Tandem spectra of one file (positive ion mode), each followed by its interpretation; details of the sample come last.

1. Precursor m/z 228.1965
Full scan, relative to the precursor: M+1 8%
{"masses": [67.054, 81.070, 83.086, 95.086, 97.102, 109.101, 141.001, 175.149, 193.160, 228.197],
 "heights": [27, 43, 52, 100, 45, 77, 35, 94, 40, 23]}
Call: The ion is C13H26NO2+. Class: Fatty Acyls. RT 4.2 min. Collision energy 30.
Peak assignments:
- 228.197 = C13H26NO2+ (precursor)
- 193.160 = C13H21O+
- 175.149 = C13H19+
- 109.101 = C8H13+
- 97.102 = C7H13+
- 95.086 = C7H11+
- 83.086 = C6H11+
- 81.070 = C6H9+
- 67.054 = C5H7+

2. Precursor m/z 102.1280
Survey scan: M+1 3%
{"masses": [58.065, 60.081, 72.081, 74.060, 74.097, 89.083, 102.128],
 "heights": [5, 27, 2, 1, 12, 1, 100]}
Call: The ion is C6H16N+. Class: Organonitrogen compounds. RT 4.2 min. Collision energy 30.
Peak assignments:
- 102.128 = C6H16N+ (precursor)
- 74.097 = C4H12N+
- 72.081 = C4H10N+
- 60.081 = C3H10N+
- 58.065 = C3H8N+

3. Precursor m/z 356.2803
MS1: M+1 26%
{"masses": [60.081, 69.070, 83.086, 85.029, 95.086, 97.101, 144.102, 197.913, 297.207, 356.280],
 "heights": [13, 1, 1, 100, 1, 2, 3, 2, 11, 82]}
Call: CAR 13:1, C20H37NO4, [M+H]+; acylcarnitine by its class-specific fragments. Double-bond position and branching are not determined. RT 4.2 min. Collision energy 30.
Peak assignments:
- 356.280 = C20H38NO4+ (precursor)
- 297.207 = C17H29O4+
- 85.029 = C4H5O2+
- 60.081 = C3H10N+

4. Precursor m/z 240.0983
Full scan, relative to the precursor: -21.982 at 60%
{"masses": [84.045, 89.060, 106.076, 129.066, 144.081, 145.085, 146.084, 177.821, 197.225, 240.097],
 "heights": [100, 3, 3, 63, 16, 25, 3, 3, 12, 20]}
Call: The ion is C10H14N3O4+. Class: Carboxylic acids and derivatives. RT 4.2 min. Collision energy 30.
Peak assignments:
- 240.097 = C10H14N3O4+ (precursor)
- 129.066 = C5H9N2O2+
- 84.045 = C4H6NO+

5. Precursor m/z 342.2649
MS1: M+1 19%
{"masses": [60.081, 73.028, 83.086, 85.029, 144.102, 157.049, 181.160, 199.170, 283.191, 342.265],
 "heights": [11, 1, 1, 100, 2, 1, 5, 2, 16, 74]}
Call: Level 3: CAR 12:1 | C19H35NO4 | [M+H]+. Double-bond position and branching are not determined. RT 4.3 min. Collision energy 30.
Peak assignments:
- 342.265 = C19H36NO4+ (precursor)
- 283.191 = C16H27O4+
- 181.160 = C12H21O+
- 85.029 = C4H5O2+
- 60.081 = C3H10N+

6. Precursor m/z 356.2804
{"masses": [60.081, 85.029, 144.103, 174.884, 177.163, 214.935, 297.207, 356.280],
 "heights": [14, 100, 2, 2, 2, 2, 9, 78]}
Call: Level 3: CAR 13:1 | C20H37NO4 | [M+H]+. RT 4.3 min. Collision energy 30.
Peak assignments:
- 356.280 = C20H38NO4+ (precursor)
- 297.207 = C17H29O4+
- 85.029 = C4H5O2+
- 60.081 = C3H10N+

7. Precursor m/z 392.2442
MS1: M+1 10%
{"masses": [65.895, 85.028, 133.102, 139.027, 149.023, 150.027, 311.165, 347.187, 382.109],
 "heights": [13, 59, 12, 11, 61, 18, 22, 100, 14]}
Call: Best ion formula, uncertain: C22H34NO5+. RT 4.2 min. Collision energy 30.
Peak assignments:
- 347.187 = C20H27O5+
- 311.165 = C20H23O3+
- 149.023 = C8H5O3+
- 133.102 = C10H13+
- 85.028 = C4H5O2+

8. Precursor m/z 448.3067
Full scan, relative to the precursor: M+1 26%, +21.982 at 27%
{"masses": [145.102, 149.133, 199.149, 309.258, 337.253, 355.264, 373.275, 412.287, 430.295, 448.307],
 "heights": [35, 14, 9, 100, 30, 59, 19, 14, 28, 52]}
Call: The ion is C26H42NO5+. Class: Steroids and steroid derivatives. RT 4.2 min. Collision energy 30.
Peak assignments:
- 448.307 = C26H42NO5+ (precursor)
- 430.295 = C26H40NO4+
- 373.275 = C24H37O3+
- 355.264 = C24H35O2+
- 337.253 = C24H33O+
- 309.258 = C23H33+
- 199.149 = C15H19+
- 149.133 = C11H17+
- 145.102 = C11H13+

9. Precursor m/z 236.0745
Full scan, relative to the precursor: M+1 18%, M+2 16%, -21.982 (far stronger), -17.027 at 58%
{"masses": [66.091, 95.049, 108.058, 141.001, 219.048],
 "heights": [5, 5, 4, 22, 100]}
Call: [M+NH4]+ of C12H10O2S: Diphenylsulfone, O=S(=O)(c1ccccc1)c1ccccc1. Class: Benzene and substituted derivatives. RT 4.2 min. Collision energy 30.
Peak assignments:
- 219.048 = C12H11O2S+
- 141.001 = C6H5O2S+ from *S(=O)(=O)c1ccccc1
- 95.049 = C6H7O+
Structure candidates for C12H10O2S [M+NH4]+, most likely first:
- Diphenylsulfone, O=S(=O)(c1ccccc1)c1ccccc1 (0.95)
- not listed (0.05)

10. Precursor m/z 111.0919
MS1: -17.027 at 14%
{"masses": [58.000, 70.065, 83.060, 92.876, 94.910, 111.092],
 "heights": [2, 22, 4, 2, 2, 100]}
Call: The ion is C6H11N2+. RT 4.2 min. Collision energy 30.
Peak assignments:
- 111.092 = C6H11N2+ (precursor)
- 83.060 = C4H7N2+
- 70.065 = C4H8N+

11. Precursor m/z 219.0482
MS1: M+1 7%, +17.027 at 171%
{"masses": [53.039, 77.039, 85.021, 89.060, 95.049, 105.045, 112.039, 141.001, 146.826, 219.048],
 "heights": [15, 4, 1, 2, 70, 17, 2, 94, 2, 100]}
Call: C12H11O2S+; most likely C12H10O2S as [M+H]+. No structure assigned. Class: Benzene and substituted derivatives. RT 4.3 min. Collision energy 30.
Peak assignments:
- 219.048 = C12H11O2S+ (precursor)
- 141.001 = C6H5O2S+
- 95.049 = C6H7O+
- 53.039 = C4H5+
Structure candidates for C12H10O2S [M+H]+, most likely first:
- Diphenylsulfone, O=S(=O)(c1ccccc1)c1ccccc1 (0.45)
- not listed (0.55)

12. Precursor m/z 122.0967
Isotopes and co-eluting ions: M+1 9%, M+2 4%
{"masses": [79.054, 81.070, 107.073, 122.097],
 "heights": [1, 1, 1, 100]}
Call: The ion is C8H12N+. Class: Pyridines and derivatives. RT 4.2 min. Collision energy 30.
Peak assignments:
- 122.097 = C8H12N+ (precursor)
- 107.073 = C7H9N+•
- 81.070 = C6H9+
- 79.054 = C6H7+

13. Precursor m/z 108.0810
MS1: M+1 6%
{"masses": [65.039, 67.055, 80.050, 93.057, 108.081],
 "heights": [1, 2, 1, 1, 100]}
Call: The ion is C7H10N+. Class: Pyridines and derivatives. RT 4.3 min. Collision energy 30.
Peak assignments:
- 108.081 = C7H10N+ (precursor)
- 93.057 = C6H7N+•
- 80.050 = C5H6N+
- 67.055 = C5H7+
- 65.039 = C5H5+

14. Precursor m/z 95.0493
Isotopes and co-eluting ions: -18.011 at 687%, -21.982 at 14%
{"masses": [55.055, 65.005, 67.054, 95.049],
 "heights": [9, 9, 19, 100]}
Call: The ion is C6H7O+. RT 4.3 min. Collision energy 30.
Peak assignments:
- 95.049 = C6H7O+ (precursor)
- 67.054 = C5H7+

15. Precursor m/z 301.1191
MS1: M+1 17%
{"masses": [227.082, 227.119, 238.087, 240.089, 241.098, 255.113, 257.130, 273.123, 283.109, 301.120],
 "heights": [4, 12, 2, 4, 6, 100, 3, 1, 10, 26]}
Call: C16H17N2O4+; most likely C16H16N2O4 as [M+H]+. No structure assigned. RT 4.3 min. Collision energy 30.
Peak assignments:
- 301.120 = C16H17N2O4+ (precursor)
- 283.109 = C16H15N2O3+
- 255.113 = C15H15N2O2+
- 241.098 = C14H13N2O2+
- 227.119 = C14H15N2O+
- 227.082 = C13H11N2O2+
Structure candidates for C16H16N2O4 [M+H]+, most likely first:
- C=CC1=C(C)C(=CC2=C(C)C(=CCC(=O)O)C(=O)N2)NC1=O (in silico) (0.05)
- C=CC1=C(C)C(=O)NC1=CC1=C(C)C(=CCC(=O)O)C(=O)N1 (in silico) (0.05)
- not listed (0.90)

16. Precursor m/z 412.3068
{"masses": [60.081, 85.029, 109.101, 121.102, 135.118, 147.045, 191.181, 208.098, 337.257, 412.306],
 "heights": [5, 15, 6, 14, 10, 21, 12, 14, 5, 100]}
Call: [M+H]+ of CAR 16:2;O, C23H41NO5 (rule-based lipid annotation). Only the carbons, unsaturation and extra oxygens of the chain are known. RT 4.3 min. Collision energy 30.
Peak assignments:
- 412.306 = C23H42NO5+ (precursor)
- 208.098 = C11H14NO3+
- 191.181 = C14H23+
- 147.045 = C9H7O2+
- 135.118 = C10H15+
- 121.102 = C9H13+
- 109.101 = C8H13+
- 85.029 = C4H5O2+
- 60.081 = C3H10N+

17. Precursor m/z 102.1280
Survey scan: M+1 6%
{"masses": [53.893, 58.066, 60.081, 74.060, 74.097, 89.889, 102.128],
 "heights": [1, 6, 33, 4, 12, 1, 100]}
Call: The ion is C6H16N+. Class: Organonitrogen compounds. RT 4.2 min. Collision energy 30.
Peak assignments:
- 102.128 = C6H16N+ (precursor)
- 74.097 = C4H12N+
- 60.081 = C3H10N+
- 58.066 = C3H8N+

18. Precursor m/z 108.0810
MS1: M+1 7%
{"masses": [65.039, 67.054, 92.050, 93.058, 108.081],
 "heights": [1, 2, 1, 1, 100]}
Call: The ion is C7H10N+. Class: Pyridines and derivatives. RT 4.3 min. Collision energy 30.
Peak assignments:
- 108.081 = C7H10N+ (precursor)
- 93.058 = C6H7N+•
- 92.050 = C6H6N+
- 67.054 = C5H7+
- 65.039 = C5H5+

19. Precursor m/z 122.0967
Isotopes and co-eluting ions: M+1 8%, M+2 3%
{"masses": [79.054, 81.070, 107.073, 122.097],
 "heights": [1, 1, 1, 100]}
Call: The ion is C8H12N+. RT 4.3 min. Collision energy 30.
Peak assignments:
- 122.097 = C8H12N+ (precursor)
- 107.073 = C7H9N+•
- 81.070 = C6H9+
- 79.054 = C6H7+

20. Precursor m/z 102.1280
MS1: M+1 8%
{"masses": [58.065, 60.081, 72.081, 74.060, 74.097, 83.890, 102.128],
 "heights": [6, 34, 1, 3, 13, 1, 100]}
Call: The ion is C6H16N+. Class: Organonitrogen compounds. RT 4.3 min. Collision energy 30.
Peak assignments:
- 102.128 = C6H16N+ (precursor)
- 74.097 = C4H12N+
- 60.081 = C3H10N+
- 58.065 = C3H8N+

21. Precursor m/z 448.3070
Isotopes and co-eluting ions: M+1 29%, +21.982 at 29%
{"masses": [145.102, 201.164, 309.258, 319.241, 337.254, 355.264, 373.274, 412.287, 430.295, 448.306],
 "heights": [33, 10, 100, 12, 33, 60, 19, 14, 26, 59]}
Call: The ion is C26H42NO5+. Class: Steroids and steroid derivatives. RT 4.3 min. Collision energy 30.
Peak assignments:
- 448.306 = C26H42NO5+ (precursor)
- 430.295 = C26H40NO4+
- 373.274 = C24H37O3+
- 355.264 = C24H35O2+
- 337.254 = C24H33O+
- 309.258 = C23H33+
- 201.164 = C15H21+
- 145.102 = C11H13+

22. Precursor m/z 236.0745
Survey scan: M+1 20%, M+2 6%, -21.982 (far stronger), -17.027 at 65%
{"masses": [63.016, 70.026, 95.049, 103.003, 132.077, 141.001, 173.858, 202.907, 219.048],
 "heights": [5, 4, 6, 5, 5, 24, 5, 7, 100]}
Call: [M+NH4]+ of C12H10O2S: Diphenylsulfone, O=S(=O)(c1ccccc1)c1ccccc1. Class: Benzene and substituted derivatives. RT 4.3 min. Collision energy 30.
Peak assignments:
- 219.048 = C12H11O2S+
- 141.001 = C6H5O2S+ from *S(=O)(=O)c1ccccc1
- 95.049 = C6H7O+
Structure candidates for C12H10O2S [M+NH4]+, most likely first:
- Diphenylsulfone, O=S(=O)(c1ccccc1)c1ccccc1 (0.94)
- not listed (0.06)

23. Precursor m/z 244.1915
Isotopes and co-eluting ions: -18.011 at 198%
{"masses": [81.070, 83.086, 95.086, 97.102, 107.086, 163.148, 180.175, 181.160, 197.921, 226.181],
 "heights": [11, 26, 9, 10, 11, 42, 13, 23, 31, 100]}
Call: C13H26NO3+; most likely C13H25NO3 as [M+H]+. No structure assigned. Class: Fatty Acyls. RT 4.2 min. Collision energy 30.
Peak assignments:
- 226.181 = C13H24NO2+
- 181.160 = C12H21O+
- 180.175 = C12H22N+
- 163.148 = C12H19+
- 107.086 = C8H11+
- 97.102 = C7H13+
- 95.086 = C7H11+
- 83.086 = C6H11+
- 81.070 = C6H9+
Structure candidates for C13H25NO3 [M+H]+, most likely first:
- 12-formamidododecanoic acid, O=CNCCCCCCCCCCCC(=O)O (0.16)
- N-Undecanoylglycine, CCCCCCCCCCC(=O)NCC(=O)O (0.09)
- 13-amino-13-oxotridecanoic acid, NC(=O)CCCCCCCCCCCC(=O)O (in silico) (0.03)
- not listed (0.72)

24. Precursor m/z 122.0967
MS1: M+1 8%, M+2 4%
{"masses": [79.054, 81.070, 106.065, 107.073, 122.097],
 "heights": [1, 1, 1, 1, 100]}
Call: The ion is C8H12N+. RT 4.2 min. Collision energy 30.
Peak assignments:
- 122.097 = C8H12N+ (precursor)
- 107.073 = C7H9N+•
- 106.065 = C7H8N+
- 81.070 = C6H9+
- 79.054 = C6H7+

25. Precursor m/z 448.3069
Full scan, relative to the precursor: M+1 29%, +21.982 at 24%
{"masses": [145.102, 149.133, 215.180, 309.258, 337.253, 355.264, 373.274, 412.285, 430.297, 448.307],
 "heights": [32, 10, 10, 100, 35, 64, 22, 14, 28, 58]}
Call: The ion is C26H42NO5+. Class: Steroids and steroid derivatives. RT 4.3 min. Collision energy 30.
Peak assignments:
- 448.307 = C26H42NO5+ (precursor)
- 430.297 = C26H40NO4+
- 412.285 = C26H38NO3+
- 373.274 = C24H37O3+
- 355.264 = C24H35O2+
- 337.253 = C24H33O+
- 309.258 = C23H33+
- 215.180 = C16H23+
- 149.133 = C11H17+
- 145.102 = C11H13+

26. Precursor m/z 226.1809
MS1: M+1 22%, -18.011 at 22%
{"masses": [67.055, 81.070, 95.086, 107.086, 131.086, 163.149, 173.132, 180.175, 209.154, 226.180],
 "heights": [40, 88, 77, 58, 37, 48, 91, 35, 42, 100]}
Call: The ion is C13H24NO2+. RT 4.3 min. Collision energy 30.
Peak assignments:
- 226.180 = C13H24NO2+ (precursor)
- 209.154 = C13H21O2+
- 180.175 = C12H22N+
- 173.132 = C13H17+
- 163.149 = C12H19+
- 131.086 = C10H11+
- 107.086 = C8H11+
- 95.086 = C7H11+
- 81.070 = C6H9+
- 67.055 = C5H7+

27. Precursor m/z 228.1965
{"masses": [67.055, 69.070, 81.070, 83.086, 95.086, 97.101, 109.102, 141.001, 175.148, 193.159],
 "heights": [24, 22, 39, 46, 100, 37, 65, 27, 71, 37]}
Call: The ion is C13H26NO2+. Class: Fatty Acyls. RT 4.3 min. Collision energy 30.
Peak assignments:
- 193.159 = C13H21O+
- 175.148 = C13H19+
- 109.102 = C8H13+
- 97.101 = C7H13+
- 95.086 = C7H11+
- 83.086 = C6H11+
- 81.070 = C6H9+
- 69.070 = C5H9+
- 67.055 = C5H7+

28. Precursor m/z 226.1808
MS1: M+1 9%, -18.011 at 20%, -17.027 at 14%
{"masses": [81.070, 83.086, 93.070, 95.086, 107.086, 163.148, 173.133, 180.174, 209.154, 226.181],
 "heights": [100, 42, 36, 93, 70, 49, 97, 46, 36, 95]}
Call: The ion is C13H24NO2+. RT 4.2 min. Collision energy 30.
Peak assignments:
- 226.181 = C13H24NO2+ (precursor)
- 209.154 = C13H21O2+
- 180.174 = C12H22N+
- 173.133 = C13H17+
- 163.148 = C12H19+
- 107.086 = C8H11+
- 95.086 = C7H11+
- 93.070 = C7H9+
- 83.086 = C6H11+
- 81.070 = C6H9+

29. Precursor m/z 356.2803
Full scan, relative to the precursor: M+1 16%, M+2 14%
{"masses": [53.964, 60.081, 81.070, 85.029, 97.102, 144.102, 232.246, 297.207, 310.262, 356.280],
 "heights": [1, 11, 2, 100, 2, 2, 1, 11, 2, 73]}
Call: Level 3: CAR 13:1 | C20H37NO4 | [M+H]+. RT 4.2 min. Collision energy 30.
Peak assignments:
- 356.280 = C20H38NO4+ (precursor)
- 297.207 = C17H29O4+
- 85.029 = C4H5O2+
- 60.081 = C3H10N+

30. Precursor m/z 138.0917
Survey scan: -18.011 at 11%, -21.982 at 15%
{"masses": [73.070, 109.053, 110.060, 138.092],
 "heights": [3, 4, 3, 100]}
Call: C8H12NO+; most likely C8H11NO as [M+H]+. No structure assigned. RT 4.3 min. Collision energy 30.
Peak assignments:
- 138.092 = C8H12NO+ (precursor)
- 110.060 = C6H8NO+
- 109.053 = C6H7NO+•
Structure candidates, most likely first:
- o-phenetidine, CCOc1ccccc1N as [M+H]+ (0.30)
- p-phenetidine, CCOc1ccc(N)cc1 as [M+H]+ (0.20)
- 2-ethoxy-1-methylpyridin-1-ium, CCOc1cccc[n+]1C as [M]+ (0.07)
- not listed (0.43)

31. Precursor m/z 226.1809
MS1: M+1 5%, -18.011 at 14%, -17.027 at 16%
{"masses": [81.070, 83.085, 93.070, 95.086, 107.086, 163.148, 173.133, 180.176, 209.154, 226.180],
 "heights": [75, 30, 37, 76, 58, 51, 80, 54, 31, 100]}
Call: The ion is C13H24NO2+. RT 4.3 min. Collision energy 30.
Peak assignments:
- 226.180 = C13H24NO2+ (precursor)
- 209.154 = C13H21O2+
- 180.176 = C12H22N+
- 173.133 = C13H17+
- 163.148 = C12H19+
- 107.086 = C8H11+
- 95.086 = C7H11+
- 93.070 = C7H9+
- 83.085 = C6H11+
- 81.070 = C6H9+

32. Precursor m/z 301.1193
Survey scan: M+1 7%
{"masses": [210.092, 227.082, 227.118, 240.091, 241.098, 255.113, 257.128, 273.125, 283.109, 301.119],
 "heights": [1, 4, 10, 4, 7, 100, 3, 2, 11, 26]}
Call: C16H17N2O4+; most likely C16H16N2O4 as [M+H]+. No structure assigned. RT 4.3 min. Collision energy 30.
Peak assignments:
- 301.119 = C16H17N2O4+ (precursor)
- 283.109 = C16H15N2O3+
- 255.113 = C15H15N2O2+
- 241.098 = C14H13N2O2+
- 227.118 = C14H15N2O+
- 227.082 = C13H11N2O2+
Structure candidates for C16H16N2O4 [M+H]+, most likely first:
- C=CC1=C(C)C(=CC2=C(C)C(=CCC(=O)O)C(=O)N2)NC1=O (in silico) (0.05)
- C=CC1=C(C)C(=O)NC1=CC1=C(C)C(=CCC(=O)O)C(=O)N1 (in silico) (0.05)
- not listed (0.90)

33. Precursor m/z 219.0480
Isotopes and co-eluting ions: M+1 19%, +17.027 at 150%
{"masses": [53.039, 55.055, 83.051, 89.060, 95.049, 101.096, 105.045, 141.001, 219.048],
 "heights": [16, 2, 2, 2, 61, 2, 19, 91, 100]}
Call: The ion is C12H11O2S+. Class: Benzene and substituted derivatives. RT 4.3 min. Collision energy 30.
Peak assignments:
- 219.048 = C12H11O2S+ (precursor)
- 141.001 = C6H5O2S+
- 95.049 = C6H7O+
- 53.039 = C4H5+

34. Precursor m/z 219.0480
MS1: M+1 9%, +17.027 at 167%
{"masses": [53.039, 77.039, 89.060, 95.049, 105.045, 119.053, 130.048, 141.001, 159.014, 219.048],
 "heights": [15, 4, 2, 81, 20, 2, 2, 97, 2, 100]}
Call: C12H11O2S+; most likely C12H10O2S as [M+H]+. No structure assigned. Class: Benzene and substituted derivatives. RT 4.2 min. Collision energy 30.
Peak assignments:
- 219.048 = C12H11O2S+ (precursor)
- 141.001 = C6H5O2S+
- 95.049 = C6H7O+
- 77.039 = C6H5+
- 53.039 = C4H5+
Structure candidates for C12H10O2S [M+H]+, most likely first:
- Diphenylsulfone, O=S(=O)(c1ccccc1)c1ccccc1 (0.45)
- not listed (0.55)

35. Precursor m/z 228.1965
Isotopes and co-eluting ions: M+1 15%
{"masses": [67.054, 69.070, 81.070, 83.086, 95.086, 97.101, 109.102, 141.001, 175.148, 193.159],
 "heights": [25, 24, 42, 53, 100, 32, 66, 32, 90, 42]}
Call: The ion is C13H26NO2+. Class: Fatty Acyls. RT 4.3 min. Collision energy 30.
Peak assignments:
- 193.159 = C13H21O+
- 175.148 = C13H19+
- 109.102 = C8H13+
- 97.101 = C7H13+
- 95.086 = C7H11+
- 83.086 = C6H11+
- 81.070 = C6H9+
- 69.070 = C5H9+
- 67.054 = C5H7+

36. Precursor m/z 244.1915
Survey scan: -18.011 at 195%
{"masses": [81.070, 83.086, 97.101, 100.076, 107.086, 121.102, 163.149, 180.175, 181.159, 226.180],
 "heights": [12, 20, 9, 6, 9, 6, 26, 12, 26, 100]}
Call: C13H26NO3+; most likely C13H25NO3 as [M+H]+. No structure assigned. Class: Fatty Acyls. RT 4.2 min. Collision energy 30.
Peak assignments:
- 226.180 = C13H24NO2+
- 181.159 = C12H21O+
- 180.175 = C12H22N+
- 163.149 = C12H19+
- 121.102 = C9H13+
- 107.086 = C8H11+
- 100.076 = C5H10NO+
- 97.101 = C7H13+
- 83.086 = C6H11+
- 81.070 = C6H9+
Structure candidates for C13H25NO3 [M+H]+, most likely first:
- 12-formamidododecanoic acid, O=CNCCCCCCCCCCCC(=O)O (0.16)
- N-Undecanoylglycine, CCCCCCCCCCC(=O)NCC(=O)O (0.09)
- 13-amino-13-oxotridecanoic acid, NC(=O)CCCCCCCCCCCC(=O)O (in silico) (0.03)
- not listed (0.72)

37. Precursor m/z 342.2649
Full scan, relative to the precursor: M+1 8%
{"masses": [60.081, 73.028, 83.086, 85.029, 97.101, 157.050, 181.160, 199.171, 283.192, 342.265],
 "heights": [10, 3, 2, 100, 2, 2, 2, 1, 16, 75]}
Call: Level 3: CAR 12:1 | C19H35NO4 | [M+H]+. The chain is known only by its carbons and double bonds. RT 4.2 min. Collision energy 30.
Peak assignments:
- 342.265 = C19H36NO4+ (precursor)
- 283.192 = C16H27O4+
- 85.029 = C4H5O2+
- 60.081 = C3H10N+

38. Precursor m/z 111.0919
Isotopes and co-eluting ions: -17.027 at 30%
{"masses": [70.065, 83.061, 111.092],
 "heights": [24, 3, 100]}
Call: The ion is C6H11N2+. RT 4.3 min. Collision energy 30.
Peak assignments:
- 111.092 = C6H11N2+ (precursor)
- 83.061 = C4H7N2+
- 70.065 = C4H8N+

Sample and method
MS platform: Thermo Q Exactive Plus Orbitrap
Sample: method: HILIC, positive mode; run type: pooled QC; material: Jejunum
Title: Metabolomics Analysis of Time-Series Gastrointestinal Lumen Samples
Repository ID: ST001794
